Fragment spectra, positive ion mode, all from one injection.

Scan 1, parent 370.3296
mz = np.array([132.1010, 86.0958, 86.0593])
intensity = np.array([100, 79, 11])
ann = ["C6H14NO2+", "C5H12N+", "C4H8NO+"]
C22H44NO3+; most likely C22H43NO3 as [M+H]+. No structure assigned. Likely class: Carboxylic acids and derivatives. Confidence 0.98. Retention 11.3 min.
Candidates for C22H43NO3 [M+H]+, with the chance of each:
Leu-C16:0, CCCCCCCCCCCCCCCC(=O)NC(CC(C)C)C(=O)O 30%
N-Palmitoyl isoleucine, CCCCCCCCCCCCCCCC(=O)NC(C(=O)O)C(C)CC 9%
not listed 61%

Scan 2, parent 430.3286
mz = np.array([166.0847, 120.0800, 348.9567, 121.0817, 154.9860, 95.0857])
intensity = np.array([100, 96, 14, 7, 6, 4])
ann = ["C9H12NO2+", "C8H10N+", "", "", "", "C7H11+"]
C27H44NO3+; most likely C27H43NO3 as [M+H]+. No structure assigned. Confidence 0.97. Retention 11.4 min.

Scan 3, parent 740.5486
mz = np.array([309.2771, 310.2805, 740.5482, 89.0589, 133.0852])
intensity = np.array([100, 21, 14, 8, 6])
ann = ["C20H37O2+", "", "C38H78NO12+ precursor", "C4H9O2+", "C6H13O3+"]
C38H78NO12+; most likely C38H74O12 as [M+NH4]+. No structure assigned. Confidence 0.99. Retention 11.5 min.
Candidates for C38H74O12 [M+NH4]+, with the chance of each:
CCCCCCCCC=CCCCCCCCC(=O)OCCOCCOCCOCCOCCOCCOCCOCCOCCOCCO (in silico) 22%
not listed 78%

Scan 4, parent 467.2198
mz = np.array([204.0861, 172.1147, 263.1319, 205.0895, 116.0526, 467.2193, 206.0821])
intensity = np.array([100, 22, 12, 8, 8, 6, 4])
Not annotated. Retention 11.5 min.

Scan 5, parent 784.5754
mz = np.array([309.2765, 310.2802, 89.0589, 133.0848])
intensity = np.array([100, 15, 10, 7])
ann = ["C20H37O2+", "", "C4H9O2+", "C6H13O3+"]
C40H82NO13+; most likely C40H78O13 as [M+NH4]+. No structure assigned. Confidence 0.97. Retention 11.5 min.
Candidates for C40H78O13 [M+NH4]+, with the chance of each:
CCCCCCCCC=CCCCCCCCC(=O)OCCOCCOCCOCCOCCOCCOCCOCCOCCOCCOCCO (in silico) 20%
not listed 80%

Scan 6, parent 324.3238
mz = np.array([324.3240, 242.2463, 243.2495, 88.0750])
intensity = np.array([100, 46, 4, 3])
ann = ["C21H42NO+ precursor", "C15H32NO+ loss of C6H10", "", "C4H10NO+"]
C21H42NO+; most likely C21H41NO as [M+H]+. No structure assigned. Confidence 0.99. Retention 11.5 min.
Candidates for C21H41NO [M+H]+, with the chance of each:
CCCCCCCCCCCCCCC(=O)NC1CCCCC1 (in silico) 23%
not listed 77%

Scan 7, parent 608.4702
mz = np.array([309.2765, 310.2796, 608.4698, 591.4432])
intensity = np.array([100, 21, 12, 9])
ann = ["C20H37O2+", "", "C32H66NO9+ precursor", "C32H63O9+ loss of NH3"]
C32H66NO9+; most likely C32H62O9 as [M+NH4]+. No structure assigned. Likely class: Fatty Acyls. Confidence 0.99. Retention 11.5 min.
Candidates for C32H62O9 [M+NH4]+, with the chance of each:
CCCCCCCCC=CCCCCCCCC(=O)OCCOCCOCCOCCOCCOCCOCCO (in silico) 17%
not listed 83%

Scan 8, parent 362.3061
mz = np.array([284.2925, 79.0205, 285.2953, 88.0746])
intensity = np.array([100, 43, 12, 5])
ann = ["", "", "", "C4H10NO+"]
Level 2: 3-Pentadecylcatechol | C21H36O2 | [M+CH3CN+H]+ | CCCCCCCCCCCCCCCc1cccc(O)c1O Chain isomers are possible. Retention 11.6 min.

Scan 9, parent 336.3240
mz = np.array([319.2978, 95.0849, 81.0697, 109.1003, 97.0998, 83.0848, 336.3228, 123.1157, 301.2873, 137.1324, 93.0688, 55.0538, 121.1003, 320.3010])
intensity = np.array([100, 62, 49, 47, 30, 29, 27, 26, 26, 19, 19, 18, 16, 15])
ann = ["C22H39O+ loss of NH3", "C7H11+", "C6H9+", "C8H13+", "C7H13+", "C6H11+", "C22H42NO+ precursor", "C9H15+", "C22H37+ loss of H2O + NH3", "C10H17+", "C7H9+", "C4H7+", "C9H13+", ""]
C22H42NO+; most likely C22H41NO as [M+H]+. No structure assigned. Confidence 0.93. Retention 11.7 min.

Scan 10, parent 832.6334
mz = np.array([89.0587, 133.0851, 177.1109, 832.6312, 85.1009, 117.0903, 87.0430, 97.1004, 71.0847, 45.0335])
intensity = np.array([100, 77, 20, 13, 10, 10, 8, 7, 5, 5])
ann = ["C4H9O2+", "C6H13O3+", "C8H17O4+", "C42H90NO14+ precursor", "C6H13+", "C6H13O2+", "C4H7O2+", "C7H13+", "C5H11+", "C2H5O+"]
C42H90NO14+; most likely C42H86O14 as [M+NH4]+. No structure assigned. Likely class: Organooxygen compounds. Confidence 0.95. Retention 11.9 min.
Candidates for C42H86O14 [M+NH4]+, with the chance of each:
CCCCCCCCCCCCCCCCOCCOCCOCCOCCOCCOCCOCCOCCOCCOCCOCCOCCOCCO 30%
not listed 70%

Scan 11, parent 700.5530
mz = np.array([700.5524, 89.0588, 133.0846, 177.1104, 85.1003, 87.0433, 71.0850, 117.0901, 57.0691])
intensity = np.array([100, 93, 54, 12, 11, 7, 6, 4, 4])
ann = ["C36H78NO11+ precursor", "C4H9O2+", "C6H13O3+", "C8H17O4+", "C6H13+", "C4H7O2+", "C5H11+", "C6H13O2+", "C4H9+"]
C36H78NO11+; most likely C36H74O11 as [M+NH4]+. No structure assigned. Likely class: Organooxygen compounds. Confidence 0.96. Retention 11.9 min.
Candidates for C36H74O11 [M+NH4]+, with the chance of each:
CCCCCCCCCCCCCCCCOCCOCCOCCOCCOCCOCCOCCOCCOCCOCCO 50%
not listed 50%

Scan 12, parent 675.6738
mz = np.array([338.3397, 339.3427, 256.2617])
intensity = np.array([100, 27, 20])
ann = ["C22H44NO+", "", "C16H34NO+"]
The ion is C44H87N2O2+. Confidence 0.96. Retention 12.0 min.

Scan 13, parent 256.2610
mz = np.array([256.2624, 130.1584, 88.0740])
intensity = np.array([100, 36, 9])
ann = ["C16H34NO+ precursor", "C8H20N+", "C4H10NO+"]
The ion is C16H34NO+. May be an in-source fragment. Confidence 0.98. Retention 12.1 min.

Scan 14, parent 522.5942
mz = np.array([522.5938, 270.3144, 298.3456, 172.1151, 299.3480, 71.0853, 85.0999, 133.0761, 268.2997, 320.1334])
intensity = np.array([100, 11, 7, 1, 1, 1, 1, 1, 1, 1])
ann = ["C36H76N+ precursor", "C18H40N+", "C20H44N+", "", "", "C5H11+", "C6H13+", "", "C18H38N+", ""]
The ion is C36H76N+. Likely class: Organonitrogen compounds. Confidence 0.99. Retention 12.1 min.

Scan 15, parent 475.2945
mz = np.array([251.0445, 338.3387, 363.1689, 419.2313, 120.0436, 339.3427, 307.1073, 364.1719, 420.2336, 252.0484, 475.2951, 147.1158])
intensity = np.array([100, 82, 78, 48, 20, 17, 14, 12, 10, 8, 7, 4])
ann = ["C12H12O4P+", "", "C20H28O4P+", "C24H36O4P+ loss of C4H8", "", "", "C16H20O4P+", "", "", "", "C28H44O4P+ precursor", "C11H15+"]
C28H44O4P+; most likely C28H43O4P as [M+H]+. No structure assigned. Confidence 0.97. Retention 12.2 min.
Candidates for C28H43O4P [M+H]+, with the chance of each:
bis(2,4-ditert-butylphenyl) hydrogen phosphate, CC(C)(C)c1ccc(OP(=O)(O)Oc2ccc(C(C)(C)C)cc2C(C)(C)C)c(C(C)(C)C)c1 35%
CC(C)(C)CC(C)(C)c1ccc(OP(=O)(O)Oc2ccc(C(C)(C)CC(C)(C)C)cc2)cc1 5%
not listed 60%

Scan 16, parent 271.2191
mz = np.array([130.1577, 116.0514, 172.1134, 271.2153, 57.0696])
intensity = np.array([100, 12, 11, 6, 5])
ann = ["C8H20N+", "C5H10NS+", "C9H18NS+ loss of C6H13N", "", "C4H9+"]
C15H31N2S+; most likely C15H30N2S as [M+H]+. No structure assigned. Likely class: Thioureas. Confidence 1.00. Retention 12.9 min.
Candidates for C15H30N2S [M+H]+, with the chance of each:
1,1-dibutyl-3-cyclohexylthiourea, CCCCN(CCCC)C(=S)NC1CCCCC1 19%
3-cyclohexyl-1,1-bis(2-methylpropyl)thiourea, CC(C)CN(CC(C)C)C(=S)NC1CCCCC1 15%
not listed 66%

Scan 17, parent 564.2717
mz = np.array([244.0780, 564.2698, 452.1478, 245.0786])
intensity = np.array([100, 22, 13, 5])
No annotation. Retention 14.7 min.

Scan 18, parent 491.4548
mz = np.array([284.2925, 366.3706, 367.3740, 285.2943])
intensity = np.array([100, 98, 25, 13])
ann = ["C18H38NO+", "C24H48NO+", "", ""]
Ion C31H59N2O2+; neutral C31H58N2O2, RDBE 4; structure open. Retention 15.0 min.

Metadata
Acquired on: ESI-qQTOF Impact II
Study design: Streptomyces sp. BRA-346 was cultured in A1 medium with or without chemical elicitors to induce epoxyketone peptide production. Crude ethyl acetate extracts and 50% methanol C8 fractions were compared by UPLC-MS/MS and molecular networking.
Run type: medium control
Medium: A1 medium
Title: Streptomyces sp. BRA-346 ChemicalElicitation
Keywords: Marine Bacteria, Chemical Elicitation, Epoxyketone peptides, Proteasome inhibitors, Metabolomics, NP3_MS_Workflow
MassIVE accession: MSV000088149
